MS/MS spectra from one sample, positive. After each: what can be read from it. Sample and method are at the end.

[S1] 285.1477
81.0699;26, 84.0809;28, 95.0855;24, 107.0492;1000 = C7H7O+ (*Cc1cccc(O)c1), 108.0525;82, 121.0649;121 = C8H9O+, 133.0649;313 = C9H9O+, 134.0684;38, 135.0806;40 = C9H11O+, 145.0650;29 = C10H9O+
147.0805;211 = C10H11O+, 159.0803;174 = C11H11O+, 173.0962;55 = C12H13O+, 267.1374;74 = C18H19O2+ loss of H2O
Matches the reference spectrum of Enterodiol. Formula C18H22O4, ion [M+H-H2O]+, structure OCC(Cc1cccc(O)c1)C(CO)Cc1cccc(O)c1. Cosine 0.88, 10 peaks. tR 196 s.

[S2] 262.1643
67.0545;115 = C5H7+, 109.1012;149 = C8H13+, 111.0440;299 = C6H7O2+, 113.0598;123 = C6H9O2+, 153.1274;136 = C10H17O+, 163.1116;370 = C11H15O+ loss of CH9NO4, 173.0961;80 = C12H13O+ loss of H11NO4, 181.1223;465 = C11H17O2+ loss of CH7NO3, 191.1068;649 = C12H15O2+ loss of H9NO3, 192.1103;97
209.1172;197 = C12H17O3+ loss of 2 H2O + NH3, 216.1018;213, 227.1276;1000 = C12H19O4+ loss of H2O + NH3, 228.1308;175
C12H24NO5+; most likely C12H20O5 as [M+NH4]+. No structure assigned. tR 186 s.
Chance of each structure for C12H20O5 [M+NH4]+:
- 4-Oxododecanedioic acid, O=C(O)CCCCCCCC(=O)CCC(=O)O (30%)
- 6-Oxododecanedioic acid, O=C(O)CCCCCC(=O)CCCCC(=O)O (4%)
- something else (66%)

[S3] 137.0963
55.0547;126 = C4H7+ loss of C5H6O, 56.9652;200, 67.0545;1000 = C5H7+ loss of C4H6O, 69.0337;150 = C4H5O+ loss of C5H8, 69.0701;223 = C5H9+ loss of C4H4O, 79.0544;281 = C6H7+ loss of C3H6O, 81.0700;395 = C6H9+ loss of C3H4O, 91.0541;391 = C7H7+ loss of C2H6O, 93.0699;326 = C7H9+ loss of C2H4O, 95.0491;313 = C6H7O+ loss of C3H6
95.0854;322 = C7H11+ loss of C2H2O, 109.1012;743 = C8H13+ loss of CO, 119.0857;201 = C9H11+ loss of H2O, 137.0963;677 = C9H13O+ precursor
Ion formula C9H13O+; adduct and structure open. tR 182 s.

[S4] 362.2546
69.0708;335 = C5H9+, 81.0700;607 = C6H9+, 93.0699;499 = C7H9+, 95.0855;514 = C7H11+, 97.0648;503 = C6H9O+, 107.0868;378 = C8H11+, 109.1012;455 = C8H13+, 119.0856;376 = C9H11+, 121.1027;410, 123.0806;380 = C8H11O+
133.1031;364, 147.1169;363 = C11H15+, 273.1842;331 = C18H25O2+ loss of H11NO4, 291.1946;1000 = C18H27O3+ loss of H9NO3
Ion formula C18H36NO6+; adduct and structure open. tR 194 s.

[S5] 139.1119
55.0547;358 = C4H7+ loss of C5H8O, 56.9652;251, 67.0545;324 = C5H7+ loss of C4H8O, 69.0701;784 = C5H9+ loss of C4H6O, 79.0544;359 = C6H7+ loss of C3H8O, 81.0700;650 = C6H9+ loss of C3H6O, 93.0698;868 = C7H9+ loss of C2H6O, 95.0490;305 = C6H7O+ loss of C3H8, 95.0854;664 = C7H11+ loss of C2H4O, 97.0648;383 = C6H9O+ loss of C3H6
116.9671;270, 116.9739;249, 121.1012;554, 139.1119;1000 = C9H15O+ precursor
Ion formula C9H15O+; adduct and structure open. tR 174 s.

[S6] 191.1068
93.0699;229 = C7H9+ loss of C5H6O2, 105.0699;179 = C8H9+ loss of C4H6O2, 107.0855;246 = C8H11+ loss of C4H4O2, 119.0857;192 = C9H11+ loss of C3H4O2, 121.1012;215, 131.0858;250 = C10H11+ loss of C2H4O2, 135.1170;213 = C10H15+ loss of C2O2, 145.1013;481 = C11H13+ loss of CH2O2, 146.0602;497, 147.1169;231 = C11H15+ loss of CO2
163.1117;1000 = C11H15O+ loss of CO, 164.1155;159, 173.0987;396, 191.1068;879 = C12H15O2+ precursor
Ion formula C12H15O2+; adduct and structure open. tR 185 s.

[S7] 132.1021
69.0702;49 = C5H9+ loss of CH5NO2, 72.9373;25, 86.0964;1000 = C5H12N+ loss of CH2O2, 87.0997;75, 88.0042;51, 88.0219;34, 89.0021;21, 97.0093;41, 98.0074;19, 99.0032;60
105.0699;68, 113.9635;18, 122.0193;121, 132.1020;31 = C6H14NO2+ precursor
C6H14NO2+; most likely C6H13NO2 as [M+H]+. No structure assigned. tR 172 s.
Chance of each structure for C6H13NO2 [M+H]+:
- Leucine, CC(C)CC(N)C(=O)O (15%)
- Isoleucine, CCC(C)C(N)C(=O)O (4%)
- Norleucine, CCCCC(N)C(=O)O (4%)
- something else (77%)

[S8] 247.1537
81.0700;182 = C6H9+, 91.0542;93 = C7H7+, 105.0700;131 = C8H9+, 107.0855;125 = C8H11+, 119.0857;120 = C9H11+, 123.1169;161 = C9H15+, 147.1170;752 = C11H15+, 148.1204;108, 157.1013;132 = C12H13+ loss of H10O5, 165.1274;368 = C11H17O+ loss of CH6O4
175.1119;198 = C12H15O+ loss of H8O4, 193.1225;136 = C12H17O2+ loss of 3 H2O, 229.1432;1000 = C12H21O4+ loss of H2O, 230.1467;151
C12H23O5+; most likely C12H22O5 as [M+H]+. No structure assigned. tR 176 s.
Chance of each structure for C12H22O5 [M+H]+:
- 3-hydroxydodecanedioic acid, O=C(O)CCCCCCCCC(O)CC(=O)O (30%)
- 6-hydroxydodecanedioic acid, O=C(O)CCCCCC(O)CCCCC(=O)O (8%)
- 5-hydroxydodecanedioic acid, O=C(O)CCCCCCC(O)CCCC(=O)O (5%)
- something else (57%)

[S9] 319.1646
124.0758;50 = C7H10NO+, 148.0757;932 = C9H10NO+, 149.0790;99, 166.0862;1000 = C9H12NO2+, 167.0897;111, 176.0706;37, 194.0814;520 = C10H12NO3+, 195.0849;63, 231.1494;46 = C14H19N2O+ loss of C3H4O3, 273.1590;256 = C16H21N2O2+ loss of CH2O2
274.1625;55, 291.1688;41 = C16H23N2O3+ loss of CO, 301.1534;153 = C17H21N2O3+ loss of H2O, 302.1566;36
C17H23N2O4+; most likely C17H22N2O4 as [M+H]+. No structure assigned. tR 184 s.

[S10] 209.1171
55.0183;189 = C3H3O+, 67.0545;266 = C5H7+, 81.0700;174 = C6H9+, 83.0492;548 = C5H7O+, 93.0698;268 = C7H9+, 107.0856;217 = C8H11+, 111.0441;1000 = C6H7O2+ loss of C6H10O, 111.0805;396 = C7H11O+ loss of C5H6O2, 121.1013;176, 135.1169;262 = C10H15+ loss of C2H2O3
145.1013;186 = C11H13+ loss of CH2O2 + H2O, 153.1274;346 = C10H17O+ loss of C2O2, 163.1116;390 = C11H15O+ loss of CH2O2, 191.1068;183 = C12H15O2+ loss of H2O
Ion formula C12H17O3+; adduct and structure open. Possibly formed in the source. tR 185 s.

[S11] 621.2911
140.0707;630 = C7H10NO2+, 148.0757;680 = C9H10NO+, 164.0704;639 = C9H10NO2+, 166.0862;989 = C9H12NO2+, 287.1381;544 = C16H19N2O3+, 297.1223;334 = C17H17N2O3+, 311.1379;1000 = C18H19N2O3+, 312.1432;383, 313.1526;622, 337.1175;466 = C19H17N2O4+
339.1333;527 = C19H19N2O4+, 436.2230;426 = C25H30N3O4+, 452.2180;556 = C25H30N3O5+, 462.2026;319
C33H41N4O8+; most likely C33H40N4O8 as [M+H]+. No structure assigned. Class: Tetrapyrroles and derivatives. tR 195 s.

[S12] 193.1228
81.0700;361 = C6H9+, 91.0551;405 = C7H7+, 93.0698;308 = C7H9+, 105.0699;341 = C8H9+ loss of C4H8O2, 119.0857;320 = C9H11+ loss of C3H6O2, 133.1012;523 = C10H13+ loss of C2H4O2, 135.0442;1000 = C8H7O2+ loss of C4H10, 145.0285;614, 147.1169;930 = C11H15+ loss of CH2O2, 157.1011;426 = C12H13+ loss of 2 H2O
163.0388;566, 175.1143;605, 177.0547;916, 193.1224;459 = C12H17O2+ precursor
Ion formula C12H17O2+; adduct and structure open. Possibly formed in the source. tR 177 s.

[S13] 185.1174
55.0547;94 = C4H7+, 69.0702;1000 = C5H9+, 70.0735;59, 81.0700;66 = C6H9+, 83.0855;48 = C6H11+, 84.0445;59, 85.0284;56 = C4H5O2+, 88.0216;61, 97.0649;59 = C6H9O+ loss of C4H8O2, 111.1169;219 = C8H15+ loss of C2H2O3
121.1013;79, 126.0551;162, 139.1119;109 = C9H15O+ loss of CH2O2, 163.1171;51
Ion formula C10H17O3+; adduct and structure open. tR 192 s.

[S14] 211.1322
67.0545;189 = C5H7+, 81.0700;529 = C6H9+, 91.0542;279 = C7H7+, 97.0648;158 = C6H9O+, 105.0699;352 = C8H9+, 119.0856;373 = C9H11+ loss of C3H8O3, 121.1012;233, 123.1168;327 = C9H15+ loss of C3H4O3, 133.1012;144 = C10H13+ loss of C2H6O3, 147.1169;1000 = C11H15+ loss of CH2O2 + H2O
148.1203;155, 157.1011;287 = C12H13+ loss of 3 H2O, 165.1273;210 = C11H17O+ loss of CH2O2, 175.1118;256 = C12H15O+ loss of 2 H2O
Ion formula C12H19O3+; adduct and structure open. Possibly formed in the source. tR 174 s.

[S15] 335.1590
81.0700;59 = C6H9+, 95.0854;57 = C7H11+, 107.0856;55 = C8H11+, 109.1013;53 = C8H13+, 210.1122;70 = C11H16NO3+, 229.1337;97 = C14H17N2O+, 243.1123;106 = C14H15N2O2+ loss of C3H8O3, 257.1281;1000 = C15H17N2O2+ loss of C2H6O3, 258.1313;181, 259.1440;53 = C15H19N2O2+ loss of C2H4O3
285.1226;634 = C16H17N2O3+ loss of CH6O2, 286.1258;142, 303.1331;575 = C16H19N2O4+ loss of CH4O, 304.1363;139
C17H23N2O5+; most likely C17H22N2O5 as [M+H]+. No structure assigned. tR 187 s.

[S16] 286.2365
67.0545;30 = C5H7+, 69.0702;26 = C5H9+, 70.0654;70 = C4H8N+, 81.0700;45 = C6H9+, 84.0807;54 = C5H10N+, 86.0963;43 = C5H12N+, 95.0855;46 = C7H11+, 107.0493;30 = C7H7O+, 109.1012;29 = C8H13+, 110.0724;26
250.2165;52 = C16H28NO+ loss of 2 H2O, 268.2265;427 = C16H30NO2+ loss of H2O, 269.2301;86, 286.2369;1000 = C16H32NO3+ precursor
C16H32NO3+; most likely C16H31NO3 as [M+H]+. No structure assigned. tR 176 s.
Chance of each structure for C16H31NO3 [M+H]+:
- CC1NC(CCCCCCCCCC(=O)O)CCC1O (in silico) (13%)
- something else (87%)

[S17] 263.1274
55.0183;185 = C3H3O+, 79.0544;235 = C6H7+, 91.0542;316 = C7H7+, 93.0699;586 = C7H9+, 107.0491;168 = C7H7O+, 111.0805;363 = C7H11O+, 123.0441;165 = C7H7O2+, 125.0598;338 = C7H9O2+, 127.0755;483 = C7H11O2+, 137.0600;231 = C8H9O2+
139.0755;1000 = C8H11O2+, 217.1222;418 = C14H17O2+ loss of CH2O2, 245.1169;176 = C15H17O3+ loss of H2O, 263.1272;245 = C15H19O4+ precursor
Ion formula C15H19O4+; adduct and structure open. tR 180 s.

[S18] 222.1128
67.0545;92 = C5H7+, 81.0699;96 = C6H9+, 82.0652;484 = C5H8N+, 94.0651;212 = C6H8N+, 95.0492;110 = C6H7O+, 110.0601;523 = C6H8NO+, 113.0597;144 = C6H9O2+, 138.0551;1000 = C7H8NO2+ loss of C5H8O, 139.0586;113, 148.1122;383 = C10H14N+ loss of C2H2O3
155.9748;119, 194.1178;775 = C11H16NO2+ loss of CO, 195.1212;121, 222.1123;153 = C12H16NO3+ precursor
Ion formula C12H16NO3+; adduct and structure open. tR 189 s.

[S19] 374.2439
110.0713;195 = C5H8N3+, 156.0767;774 = C6H10N3O2+, 157.0806;54, 203.1432;34, 219.1742;1000 = C15H23O+, 220.1775;185, 221.1808;11, 374.2436;72 = C21H32N3O3+ precursor
C21H32N3O3+; most likely C21H31N3O3 as [M+H]+. No structure assigned. tR 193 s.
Chance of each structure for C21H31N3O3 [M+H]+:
- CC(C)(C)c1cc(CNC(Cc2cnc[nH]2)C(=O)O)cc(C(C)(C)C)c1O (in silico) (20%)
- something else (80%)

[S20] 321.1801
55.0547;96 = C4H7+, 83.0856;203 = C6H11+, 108.0808;573 = C7H10N+, 126.0915;463 = C7H12NO+, 136.0759;177 = C8H10NO+, 150.0914;812 = C9H12NO+, 168.1019;1000 = C9H14NO2+, 169.1054;115, 178.0863;595 = C10H12NO2+, 196.0972;283 = C10H14NO3+
275.1748;313 = C16H23N2O2+ loss of CH2O2, 293.1853;86 = C16H25N2O3+ loss of CO, 303.1693;284 = C17H23N2O3+ loss of H2O, 321.1819;99 = C17H25N2O4+ precursor
C17H25N2O4+; most likely C17H24N2O4 as [M+H]+. No structure assigned. tR 191 s.

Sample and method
Organism or sample type: Mus musculus
Acquired on: Q-Exactive
Preparation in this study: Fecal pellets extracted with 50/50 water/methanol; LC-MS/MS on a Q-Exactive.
Sample metadata: extract: 50/50 water/methanol; dose: 4 weeks; latitude and longitude as deposited: 32.84 N, 117.26 W; medium: high-fat diet; setting: In chamber; time: collection 1; cage: 10; treatment: intermittent hypoxia (IHH); genotype: LDLR knockout; material: feces
Data set: Mouse Fecal Metabolites
MassIVE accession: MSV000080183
